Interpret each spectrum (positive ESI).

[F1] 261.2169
(83.0855 4) "C6H11+"
(95.0490 3) "C6H7O+"
(98.0963 2)
(111.0439 3) "C6H7O2+"
(111.0802 4) "C7H11O+"
(112.0754 2)
(113.0595 4) "C6H9O2+"
(141.0544 2)
(142.1588 43) "C9H20N+"
(153.0907 4)
(155.0700 16)
(159.1854 23) "C9H23N2+"
(168.1381 11) "C10H18NO+ (C3H11NO2 lost)"
(181.0856 5)
(185.1645 61) "C10H21N2O+ (C3H8O2 lost)"
(201.0753 2)
(243.2062 4) "C13H27N2O2+ (H2O lost)"
(261.2167 100) "C13H29N2O3+ (precursor)"
Result: Ion C13H29N2O3+, likely [M+H]+ of C13H28N2O3; structure open. It comes off at 2.0 min.

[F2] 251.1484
(87.0440 6) "C4H7O2+"
(89.0596 58) "C4H9O2+"
(107.0700 4)
(113.0595 21) "C6H9O2+"
(127.0751 7) "C7H11O2+"
(133.0857 16) "C6H13O3+"
(145.0857 100) "C7H13O3+"
(151.0962 72) "C6H15O4+"
(156.0732 2)
(189.0904 2)
Result: Ion C11H23O6+, likely [M+H]+ of C11H22O6; structure open. It comes off at 1.9 min.

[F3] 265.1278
(86.0964 3)
(87.0440 5) "C4H7O2+"
(89.0596 59) "C4H9O2+"
(98.0964 3)
(99.0439 2)
(102.0912 3)
(107.0701 3)
(113.0595 27) "C6H9O2+"
(115.0389 6) "C5H7O3+"
(133.0857 35) "C6H13O3+"
(151.0963 19) "C6H15O4+"
(152.0317 3)
(159.0650 100) "C7H11O4+"
(247.1172 24) "C11H19O6+ (H2O lost)"
Result: Ion C11H21O7+, likely [M+H]+ of C11H20O7; structure open. It comes off at 1.8 min.

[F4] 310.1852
(83.0492 20) "C5H7O+"
(87.0440 14) "C4H7O2+"
(89.0596 62) "C4H9O2+"
(97.0647 100) "C6H9O+"
(115.0752 12) "C6H11O2+"
(125.0596 82) "C7H9O2+"
(131.0700 12) "C6H11O3+"
(133.0858 54) "C6H13O3+"
(141.0544 28) "C7H9O3+"
(143.0337 63) "C6H7O4+"
(143.0702 15) "C7H11O3+"
(151.0963 66) "C6H15O4+"
(169.0858 66) "C9H13O3+"
(229.1066 13) "C11H17O5+ (C2H11NO2 lost)"
(247.1172 16) "C11H19O6+ (C2H9NO lost)"
(257.1381 12) "C13H21O5+ (2 H2O + NH3 lost)"
(275.1131 13)
(275.1479 74) "C13H23O6+ (H2O + NH3 lost)"
Result: Ion C13H28NO7+, likely [M+NH4]+ of C13H24O7; structure open. It comes off at 1.8 min.

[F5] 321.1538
(87.0440 5) "C4H7O2+"
(89.0596 26) "C4H9O2+"
(97.0646 22) "C6H9O+"
(107.0489 3)
(111.0439 12) "C6H7O2+"
(125.0595 17) "C7H9O2+"
(133.0856 13) "C6H13O3+"
(143.0700 43) "C7H11O3+"
(153.0544 4)
(169.0856 6) "C9H13O3+"
(171.0649 19) "C8H11O4+"
(189.0755 3)
(197.0805 11)
(215.0912 100) "C10H15O5+"
(259.1170 5) "C12H19O6+ (C2H6O2 lost)"
(277.1274 9) "C12H21O7+ (C2H4O lost)"
(303.1428 6) "C14H23O7+ (H2O lost)"
(321.1536 9) "C14H25O8+ (precursor)"
Result: Composition C14H25O8+; not identified further. It comes off at 1.9 min.

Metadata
Organism: Homo sapiens
Acquired on: Q Exactive
Preparation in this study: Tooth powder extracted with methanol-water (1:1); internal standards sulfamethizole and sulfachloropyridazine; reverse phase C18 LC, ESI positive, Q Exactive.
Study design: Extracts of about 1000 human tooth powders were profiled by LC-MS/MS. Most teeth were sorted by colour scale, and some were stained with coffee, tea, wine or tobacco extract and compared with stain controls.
Clinical group: no disease reported
Extract: methanol-water (1:1)
Method: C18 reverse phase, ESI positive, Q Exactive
Material: tooth powder
Dataset: phase2 1000 teeth
